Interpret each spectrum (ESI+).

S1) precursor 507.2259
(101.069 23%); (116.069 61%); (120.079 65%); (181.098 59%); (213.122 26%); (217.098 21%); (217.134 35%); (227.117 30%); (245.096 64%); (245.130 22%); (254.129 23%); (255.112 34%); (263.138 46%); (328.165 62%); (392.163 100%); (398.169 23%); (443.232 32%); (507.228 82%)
C24H35N4O6S+; most likely C24H34N4O6S as [M+H]+. No structure assigned. Likely class: Polypeptides. tR 4.4 min.
Structure candidates for C24H34N4O6S [M+H]+, most likely first: 0.11 CS(=O)CCC(N)C(=O)N1CCCC1C(=O)NC(Cc1ccccc1)C(=O)N1CCCC1C(=O)O (in silico); 0.89 not listed
Annotated peaks: 101.069 C4H9N2O+; 116.069 C5H10NO2+; 120.079 C8H10N+; 213.122 C10H17N2O3+; 507.228 precursor

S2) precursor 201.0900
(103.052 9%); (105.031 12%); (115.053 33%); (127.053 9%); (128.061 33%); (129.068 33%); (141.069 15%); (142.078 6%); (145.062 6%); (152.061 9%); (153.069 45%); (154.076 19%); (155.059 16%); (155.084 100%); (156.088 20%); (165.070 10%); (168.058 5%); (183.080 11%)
Composition C13H13O2+; not identified further. tR 7.5 min.
Annotated peaks: 103.052 C8H7+; 105.031 C7H5O+; 115.053 C9H7+; 127.053 C10H7+; 129.068 C10H9+; 141.069 C11H9+; 145.062 C10H9O+; 153.069 C12H9+; 155.084 C12H11+; 183.080 C13H11O+

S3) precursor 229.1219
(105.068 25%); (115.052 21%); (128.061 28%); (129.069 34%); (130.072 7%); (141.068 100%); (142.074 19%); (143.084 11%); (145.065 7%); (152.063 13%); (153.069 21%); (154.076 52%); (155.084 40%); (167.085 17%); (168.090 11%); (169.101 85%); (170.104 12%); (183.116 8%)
Composition C15H17O2+; not identified further. tR 9.0 min.
Annotated peaks: 105.068 C8H9+; 115.052 C9H7+; 129.069 C10H9+; 141.068 C11H9+; 143.084 C11H11+; 145.065 C10H9O+; 153.069 C12H9+; 155.084 C12H11+; 167.085 C13H11+; 169.101 C13H13+; 183.116 C14H15+

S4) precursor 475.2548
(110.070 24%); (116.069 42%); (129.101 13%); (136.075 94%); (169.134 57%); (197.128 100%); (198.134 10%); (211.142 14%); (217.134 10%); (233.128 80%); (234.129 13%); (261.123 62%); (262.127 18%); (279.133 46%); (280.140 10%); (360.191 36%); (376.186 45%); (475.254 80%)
C24H35N4O6+; most likely C24H34N4O6 as [M+H]+. No structure assigned. Likely class: Polypeptides. tR 3.9 min.
Structure candidates for C24H34N4O6 [M+H]+, most likely first: 0.23 CC(C)C(N)C(=O)N1CCCC1C(=O)NC(Cc1ccc(O)cc1)C(=O)N1CCCC1C(=O)O (in silico); 0.77 not listed
Annotated peaks: 110.070 C5H8N3+; 116.069 C5H10NO2+; 129.101 C6H13N2O+; 136.075 C8H10NO+; 169.134 C9H17N2O+; 197.128 C10H17N2O2+; 211.142 C11H19N2O2+; 217.134 C13H17N2O+; 280.140 C17H18N3O+; 475.254 precursor

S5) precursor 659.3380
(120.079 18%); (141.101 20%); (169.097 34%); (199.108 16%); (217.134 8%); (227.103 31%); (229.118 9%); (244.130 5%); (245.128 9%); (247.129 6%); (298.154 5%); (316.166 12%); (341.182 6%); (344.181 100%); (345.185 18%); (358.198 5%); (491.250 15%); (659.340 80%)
C32H47N6O9+; most likely C32H46N6O9 as [M+H]+. No structure assigned. Likely class: Carboxylic acids and derivatives. tR 5.1 min.
Structure candidates for C32H46N6O9 [M+H]+, most likely first: 0.23 CC(N)C(=O)N1CCCC1C(=O)NC(Cc1ccccc1)C(=O)N1CCCC1C(=O)NC(CCC(=O)O)C(=O)NC(C(=O)O)C(C)C (in silico); 0.77 not listed
Annotated peaks: 120.079 C8H10N+; 141.101 C7H13N2O+; 169.097 C8H13N2O2+; 217.134 C13H17N2O+; 659.340 precursor

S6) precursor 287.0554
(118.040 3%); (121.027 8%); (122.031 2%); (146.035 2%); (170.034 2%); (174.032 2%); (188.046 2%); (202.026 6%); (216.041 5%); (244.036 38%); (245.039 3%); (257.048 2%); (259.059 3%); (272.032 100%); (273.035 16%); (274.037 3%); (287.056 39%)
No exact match. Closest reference: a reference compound, COc1cc(O)c2c(O)c3c(c(O)c2c1)C(=O)C(C)=CC3=O ([M+H]+ 301.0707), shifted by -14.0157 (-CH2). (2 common, 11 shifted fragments) Likely C15H10O6, observed as [M+H]+. Reads as one CH2 fewer (demethylated form or lower homolog). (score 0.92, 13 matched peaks). tR 7.1 min.
Annotated peaks: 121.027 C7H5O2+; 259.059 C14H11O5+; 287.056 precursor

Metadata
Sample origin: Photorhabdus
Mass spectrometer: impact
Preparation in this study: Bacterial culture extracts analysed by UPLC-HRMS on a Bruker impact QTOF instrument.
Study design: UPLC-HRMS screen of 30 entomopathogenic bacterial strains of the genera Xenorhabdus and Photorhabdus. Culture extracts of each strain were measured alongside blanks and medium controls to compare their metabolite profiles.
Data set: Xenorhabdus Photorhabdus GoetheUni
MassIVE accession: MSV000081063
